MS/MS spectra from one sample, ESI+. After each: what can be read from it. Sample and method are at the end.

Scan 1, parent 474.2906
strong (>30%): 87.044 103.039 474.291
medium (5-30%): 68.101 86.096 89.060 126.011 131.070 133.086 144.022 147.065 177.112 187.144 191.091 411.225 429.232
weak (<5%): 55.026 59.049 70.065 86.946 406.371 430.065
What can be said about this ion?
Composition C20H44NO11+; not identified further. Retention 6.1 min. Energy setting: 30.
Annotated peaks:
474.291 C20H44NO11+ (precursor)
429.232 C18H37O11+ (C2H7N lost)
191.091 C8H15O5+
177.112 C8H17O4+
147.065 C6H11O4+
131.070 C6H11O3+
103.039 C4H7O3+
89.060 C4H9O2+
87.044 C4H7O2+
59.049 C3H7O+

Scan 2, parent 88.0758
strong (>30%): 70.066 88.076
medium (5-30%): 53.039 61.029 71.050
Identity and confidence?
Likely formula C4H9NO ([M+H]+, ion C4H10NO+). Retention 6.1 min. Energy setting: 30.
Annotated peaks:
88.076 C4H10NO+ (precursor)
71.050 C4H7O+ (NH3 lost)
70.066 C4H8N+ (H2O lost)
53.039 C4H5+ (H2O + NH3 lost)
Possible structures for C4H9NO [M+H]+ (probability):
3-iminobutan-2-ol, CC(=N)C(C)O, p=0.13
4-iminobutan-2-ol, CC(O)CC=N, p=0.08
4-iminobutan-1-ol, N=CCCCO, p=0.05
not listed, p=0.74

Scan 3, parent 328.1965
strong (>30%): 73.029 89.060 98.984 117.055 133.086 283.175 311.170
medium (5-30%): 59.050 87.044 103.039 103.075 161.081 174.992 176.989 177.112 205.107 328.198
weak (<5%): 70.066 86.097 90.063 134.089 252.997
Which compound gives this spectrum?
Likely formula C13H26O8 ([M+NH4]+, ion C13H30NO8+). Retention 6.2 min. Energy setting: 30.
Annotated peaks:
328.198 C13H30NO8+ (precursor)
311.170 C13H27O8+ (NH3 lost)
283.175 C12H27O7+ (CH3NO lost)
177.112 C8H17O4+
161.081 C7H13O4+
117.055 C5H9O3+
103.075 C5H11O2+
103.039 C4H7O3+
89.060 C4H9O2+
87.044 C4H7O2+
73.029 C3H5O2+
59.050 C3H7O+
Possible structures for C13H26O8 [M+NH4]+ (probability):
O=COCCOCCOCCOCCOCCOCCO, p=0.45
COC(=O)COCCOCCOCCOCCOCCO, p=0.11
not listed, p=0.44

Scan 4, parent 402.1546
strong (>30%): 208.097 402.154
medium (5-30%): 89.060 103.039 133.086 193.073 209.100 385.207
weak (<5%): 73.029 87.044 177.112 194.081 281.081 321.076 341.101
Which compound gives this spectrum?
Likely formula C21H23NO7 ([M+H]+, ion C21H24NO7+). Likely class: Tetrahydroisoquinolines. Retention 6.1 min. Energy setting: 30.
Annotated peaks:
402.154 C21H24NO7+ (precursor)
208.097 C11H14NO3+
194.081 C10H12NO3+
193.073 C10H11NO3+•
103.039 C4H7O3+
89.060 C4H9O2+
Possible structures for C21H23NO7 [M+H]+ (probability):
COc1ccc2c(c1OC)C(=O)OC2C1c2c(cc(O)c(O)c2OC)CCN1C, p=0.44
COc1ccc2c(c1OC)C(=O)OC2C1(C)NCCc2cc(O)c(O)c(OC)c21, p=0.14
not listed, p=0.42

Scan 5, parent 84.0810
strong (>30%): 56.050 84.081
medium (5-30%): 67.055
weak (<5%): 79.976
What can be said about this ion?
Composition C5H10N+; not identified further. Retention 6.1 min. Energy setting: 30.
Annotated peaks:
84.081 C5H10N+ (precursor)
67.055 C5H7+ (NH3 lost)
56.050 C3H6N+ (C2H4 lost)
Possible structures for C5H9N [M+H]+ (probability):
2-ethylidenecyclopropan-1-amine, CC=C1CC1N, p=0.12
1,2,3,6-Tetrahydropyridine, C1=CCNCC1, p=0.08
2-Methylbutyronitrile, CCC(C)C#N, p=0.06
not listed, p=0.74

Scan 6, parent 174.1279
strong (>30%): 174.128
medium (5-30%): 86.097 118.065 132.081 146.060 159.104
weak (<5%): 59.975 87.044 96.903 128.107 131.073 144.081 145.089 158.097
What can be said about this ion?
Composition C12H16N+; not identified further. Retention 6.2 min. Energy setting: 30.
Annotated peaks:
174.128 C12H16N+ (precursor)
159.104 C11H13N+•
158.097 C11H12N+ (CH4 lost)
145.089 C10H11N+•
144.081 C10H10N+ (C2H6 lost)
132.081 C9H10N+ (C3H6 lost)
131.073 C9H9N+•
118.065 C8H8N+ (C4H8 lost)
86.097 C5H12N+ (C7H4 lost)
Possible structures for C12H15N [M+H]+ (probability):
2,2,4-Trimethyl-1,2-dihydroquinoline, CC1=CC(C)(C)Nc2ccccc21, p=0.18
not listed, p=0.82

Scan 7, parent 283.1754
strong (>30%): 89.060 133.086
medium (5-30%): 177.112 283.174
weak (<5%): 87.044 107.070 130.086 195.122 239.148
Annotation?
[M+H]+ of Hexaethylene glycol (C12H26O7); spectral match. OCCOCCOCCOCCOCCOCCO No standard was run, so an isomer is possible. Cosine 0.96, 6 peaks. Retention 6.1 min. Energy setting: 30.
Annotated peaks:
283.174 C12H27O7+ (precursor)
239.148 C10H23O6+ (C2H4O lost)
195.122 C8H19O5+ (C4H8O2 lost)
177.112 C8H17O4+
89.060 C4H9O2+
87.044 C4H7O2+

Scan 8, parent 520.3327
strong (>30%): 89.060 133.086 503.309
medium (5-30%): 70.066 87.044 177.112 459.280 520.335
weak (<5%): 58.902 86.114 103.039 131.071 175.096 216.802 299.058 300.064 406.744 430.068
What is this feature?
Best structure, with high confidence: undecaethylene glycol, OCCOCCOCCOCCOCCOCCOCCOCCOCCOCCOCCO (C22H46O12, [M+NH4]+). Retention 6.2 min. Energy setting: 30.
Annotated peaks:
520.335 C22H50NO12+ (precursor)
459.280 C20H43O11+ (C2H7NO lost)
177.112 C8H17O4+
175.096 C8H15O4+
131.071 C6H11O3+
103.039 C4H7O3+
89.060 C4H9O2+
87.044 C4H7O2+
Possible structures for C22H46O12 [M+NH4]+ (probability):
undecaethylene glycol, OCCOCCOCCOCCOCCOCCOCCOCCOCCOCCOCCO, p=0.94
not listed, p=0.06

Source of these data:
Acquired on: Thermo Scientific Q Exactive Plus
Accession: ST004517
